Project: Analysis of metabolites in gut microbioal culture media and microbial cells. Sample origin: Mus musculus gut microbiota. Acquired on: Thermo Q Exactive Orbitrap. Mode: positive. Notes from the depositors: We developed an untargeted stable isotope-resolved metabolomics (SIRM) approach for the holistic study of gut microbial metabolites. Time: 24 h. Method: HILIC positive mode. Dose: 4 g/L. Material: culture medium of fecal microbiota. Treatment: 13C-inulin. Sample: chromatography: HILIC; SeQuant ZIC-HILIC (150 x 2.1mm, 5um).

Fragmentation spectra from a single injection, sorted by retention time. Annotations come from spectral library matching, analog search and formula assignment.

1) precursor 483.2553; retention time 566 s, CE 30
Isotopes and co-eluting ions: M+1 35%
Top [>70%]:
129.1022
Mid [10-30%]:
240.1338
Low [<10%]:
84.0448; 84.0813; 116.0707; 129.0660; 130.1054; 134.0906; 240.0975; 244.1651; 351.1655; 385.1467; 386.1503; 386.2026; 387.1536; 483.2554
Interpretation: C21H35N6O7+; most likely C21H34N6O7 as [M+H]+. No structure assigned.
Candidates for C21H34N6O7 [M+H]+, with the chance of each: NCCCCC(NC(=O)C(CCC(N)=O)NC(=O)C1CCC(=O)N1)C(=O)N1CCCC1C(=O)O (in silico): 0.20; none of these: 0.80
Annotated peaks: 483.2554 precursor; 351.1655 C16H23N4O5+; 244.1651 C11H22N3O3+; 240.1338 C11H18N3O3+; 129.1022 C6H13N2O+; 116.0707 C5H10NO2+; 84.0813 C5H10N+

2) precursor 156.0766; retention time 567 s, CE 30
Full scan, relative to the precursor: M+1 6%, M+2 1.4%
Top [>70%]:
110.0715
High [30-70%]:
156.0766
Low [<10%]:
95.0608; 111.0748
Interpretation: The ion is C6H10N3O2+. Likely class: Carboxylic acids and derivatives.
Annotated peaks: 156.0766 precursor; 110.0715 C5H8N3+ (CH2O2 lost); 95.0608 C5H7N2+ (CH3NO2 lost)

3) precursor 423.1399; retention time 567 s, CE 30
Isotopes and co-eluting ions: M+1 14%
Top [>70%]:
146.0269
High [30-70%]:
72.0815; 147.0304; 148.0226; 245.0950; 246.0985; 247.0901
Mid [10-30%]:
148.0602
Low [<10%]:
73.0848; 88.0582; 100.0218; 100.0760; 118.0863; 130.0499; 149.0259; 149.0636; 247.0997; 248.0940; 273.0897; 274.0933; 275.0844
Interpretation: No annotation.

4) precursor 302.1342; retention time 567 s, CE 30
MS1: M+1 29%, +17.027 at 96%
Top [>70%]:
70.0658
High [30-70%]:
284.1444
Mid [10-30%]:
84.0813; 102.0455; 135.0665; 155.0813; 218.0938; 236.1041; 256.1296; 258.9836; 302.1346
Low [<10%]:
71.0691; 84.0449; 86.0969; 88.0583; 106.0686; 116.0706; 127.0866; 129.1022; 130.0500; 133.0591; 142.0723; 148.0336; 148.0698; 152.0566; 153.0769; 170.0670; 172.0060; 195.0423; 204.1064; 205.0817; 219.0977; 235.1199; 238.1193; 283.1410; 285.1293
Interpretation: C12H20N3O6+; most likely C12H19N3O6 as [M+H]+. No structure assigned.
Candidates for C12H19N3O6 [M+H]+, with the chance of each: Pro-Gly-Glu, O=C(O)CCC(NC(=O)CNC(=O)C1CCCN1)C(=O)O: 0.10; none of these: 0.90
Annotated peaks: 302.1346 precursor; 256.1296 C11H18N3O4+ (CH2O2 lost); 238.1193 C11H16N3O3+ (CH2O2 + H2O lost); 236.1041 C11H14N3O3+ (CH6O3 lost); 205.0817 C7H13N2O5+ (C5H7NO lost); 170.0670 C4H12NO6+; 155.0813 C7H11N2O2+; 130.0500 C5H8NO3+; 129.1022 C6H13N2O+; 127.0866 C6H11N2O+; 116.0706 C5H10NO2+; 86.0969 C5H12N+; 84.0813 C5H10N+; 84.0449 C4H6NO+; 70.0658 C4H8N+

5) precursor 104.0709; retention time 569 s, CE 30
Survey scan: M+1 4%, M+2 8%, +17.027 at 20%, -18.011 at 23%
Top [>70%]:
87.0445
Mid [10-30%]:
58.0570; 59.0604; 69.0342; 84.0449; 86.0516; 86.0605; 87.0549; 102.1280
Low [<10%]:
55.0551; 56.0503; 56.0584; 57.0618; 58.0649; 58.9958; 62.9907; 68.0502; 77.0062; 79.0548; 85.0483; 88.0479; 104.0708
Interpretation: C4H10NO2+; most likely C4H9NO2 as [M+H]+. No structure assigned.
Candidates for C4H9NO2 [M+H]+, with the chance of each: gamma-Aminobutyric acid, NCCCC(=O)O: 0.35; none of these: 0.65
Annotated peaks: 104.0708 precursor; 87.0445 C4H7O2+ (NH3 lost); 86.0605 C4H8NO+ (H2O lost); 69.0342 C4H5O+ (H2O + NH3 lost); 56.0503 C3H6N+ (CH4O2 lost)

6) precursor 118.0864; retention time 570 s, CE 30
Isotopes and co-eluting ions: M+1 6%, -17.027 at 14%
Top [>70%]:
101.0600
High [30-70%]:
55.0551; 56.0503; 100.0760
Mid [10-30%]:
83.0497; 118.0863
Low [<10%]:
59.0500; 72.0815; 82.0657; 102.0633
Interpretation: C5H11NO2, [M+H]+: 5-aminopentanoate or an isomer (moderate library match). NCCCCC(=O)O The isomer 3-Amino-2,2-dimethylpropanoic acid (CC(C)(CN)C(=O)O) fits about as well. (Carboxylic acids and derivatives).
Annotated peaks: 118.0863 precursor; 101.0600 C5H9O2+ (NH3 lost); 100.0760 C5H10NO+ (H2O lost); 83.0497 C5H7O+ (H2O + NH3 lost); 82.0657 C5H8N+ (2 H2O lost); 72.0815 C4H10N+ (CH2O2 lost); 59.0500 C3H7O+ (C2H5NO lost); 56.0503 C3H6N+ (C2H6O2 lost); 55.0551 C4H7+ (CH5NO2 lost)

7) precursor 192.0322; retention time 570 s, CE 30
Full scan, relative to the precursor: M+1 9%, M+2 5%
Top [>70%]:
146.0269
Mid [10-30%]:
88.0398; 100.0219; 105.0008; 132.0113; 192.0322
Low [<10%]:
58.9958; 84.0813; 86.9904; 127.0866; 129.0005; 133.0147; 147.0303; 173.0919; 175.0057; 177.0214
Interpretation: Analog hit: a known compound | O=C(O)CC(NCCS)C(=O)O | [M+H]+ | delta -2.0157 | -H2. Formula C6H9NO4S, [M+H]+. Most simply two fewer hydrogens (one more ring or double bond), position undetermined. The formula is firmer than the structure.
Annotated peaks: 192.0322 precursor; 146.0269 C5H8NO2S+ (CH2O2 lost); 129.0005 C5H5O2S+ (CH5NO2 lost); 105.0008 C3H5O2S+ (C3H5NO2 lost); 100.0219 C4H6NS+ (C2H4O4 lost); 88.0398 C3H6NO2+; 86.9904 C3H3OS+; 58.9958 C2H3S+

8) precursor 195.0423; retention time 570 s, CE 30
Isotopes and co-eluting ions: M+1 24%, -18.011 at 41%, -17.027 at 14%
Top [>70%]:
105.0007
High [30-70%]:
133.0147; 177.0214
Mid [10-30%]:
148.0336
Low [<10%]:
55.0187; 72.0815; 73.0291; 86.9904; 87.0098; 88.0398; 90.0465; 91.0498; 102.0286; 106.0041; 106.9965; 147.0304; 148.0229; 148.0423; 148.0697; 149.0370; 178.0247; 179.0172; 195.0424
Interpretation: No annotation.

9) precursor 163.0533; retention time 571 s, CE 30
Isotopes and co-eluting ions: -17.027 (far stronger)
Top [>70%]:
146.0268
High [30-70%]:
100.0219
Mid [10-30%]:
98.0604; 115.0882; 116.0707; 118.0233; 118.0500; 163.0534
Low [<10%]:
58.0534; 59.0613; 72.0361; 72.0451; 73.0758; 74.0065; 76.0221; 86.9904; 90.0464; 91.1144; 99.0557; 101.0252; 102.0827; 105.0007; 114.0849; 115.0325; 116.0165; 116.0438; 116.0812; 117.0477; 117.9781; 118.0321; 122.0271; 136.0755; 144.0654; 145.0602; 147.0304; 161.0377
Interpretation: The ion is C5H11N2O2S+. Likely class: Carboxylic acids and derivatives.
Annotated peaks: 163.0534 precursor; 146.0268 C5H8NO2S+ (NH3 lost); 122.0271 C3H8NO2S+ (C2H3N lost); 118.0321 C4H8NOS+ (CH3NO lost); 117.0477 C4H9N2S+ (CH2O2 lost); 116.0707 C5H10NO2+ (HNS lost); 116.0165 C4H6NOS+ (CH5NO lost); 115.0325 C4H7N2S+ (CH4O2 lost); 105.0007 C3H5O2S+ (C2H6N2 lost); 100.0219 C4H6NS+ (CH5NO2 lost); 98.0604 C5H8NO+ (H3NOS lost); 74.0065 C2H4NS+ (C3H7NO2 lost); 59.0613 C2H7N2+

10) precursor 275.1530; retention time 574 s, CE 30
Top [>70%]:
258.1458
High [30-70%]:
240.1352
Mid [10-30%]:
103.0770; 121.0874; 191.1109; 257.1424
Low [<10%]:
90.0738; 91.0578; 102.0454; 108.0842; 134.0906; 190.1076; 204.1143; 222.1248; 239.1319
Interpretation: Not annotated.

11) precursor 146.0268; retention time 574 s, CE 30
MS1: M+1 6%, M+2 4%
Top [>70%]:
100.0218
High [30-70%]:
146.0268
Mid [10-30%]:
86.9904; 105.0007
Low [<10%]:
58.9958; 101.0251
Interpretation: The ion is C5H8NO2S+. Likely class: Carboxylic acids and derivatives.
Annotated peaks: 146.0268 precursor; 105.0007 C3H5O2S+ (C2H3N lost); 100.0218 C4H6NS+ (CH2O2 lost); 86.9904 C3H3OS+ (C2H5NO lost); 58.9958 C2H3S+ (C3H5NO2 lost)

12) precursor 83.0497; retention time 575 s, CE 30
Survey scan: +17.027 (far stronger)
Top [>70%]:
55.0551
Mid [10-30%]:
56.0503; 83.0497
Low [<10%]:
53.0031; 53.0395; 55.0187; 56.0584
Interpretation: No confident match or formula.
